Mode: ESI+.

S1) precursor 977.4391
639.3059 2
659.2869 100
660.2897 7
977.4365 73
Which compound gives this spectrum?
Unassigned. RT = 2.5 min

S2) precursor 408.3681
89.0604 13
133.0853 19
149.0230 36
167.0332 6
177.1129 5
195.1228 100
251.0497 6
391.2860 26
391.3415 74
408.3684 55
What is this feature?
C22H50NO5+; most likely C22H46O5 as [M+NH4]+. No structure assigned. Estimated probability 0.94. RT = 2.6 min.
Peak formulas, by exact mass: 195.1228 C8H19O5+; 391.3415 C22H47O5+ (NH3 lost); 408.3684 C22H50NO5+ (precursor)
Candidates for C22H46O5 [M+NH4]+, with the chance of each: 50% 2-[2-[2-(2-tetradecoxyethoxy)ethoxy]ethoxy]ethanol, CCCCCCCCCCCCCCOCCOCCOCCOCCO; 50% something else

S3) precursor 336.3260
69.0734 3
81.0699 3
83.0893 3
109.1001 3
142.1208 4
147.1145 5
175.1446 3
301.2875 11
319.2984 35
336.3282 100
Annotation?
Composition C22H42NO+; not identified further. Estimated probability 0.99. RT = 2.6 min.
Peak formulas, by exact mass: 81.0699 C6H9+; 109.1001 C8H13+; 301.2875 C22H37+ (H2O + NH3 lost); 319.2984 C22H39O+ (NH3 lost); 336.3282 C22H42NO+ (precursor)

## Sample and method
Organism or sample type: Homo sapiens
Time: 24 h
Treatment: oleic acid 200 uM
Material: cultured hepatoma cells
Strain: HuH-7 Lok
Method: positive mode QTOF lipidomics
Genotype: empty vector control
Medium: delipidated serum DMEM
Dataset: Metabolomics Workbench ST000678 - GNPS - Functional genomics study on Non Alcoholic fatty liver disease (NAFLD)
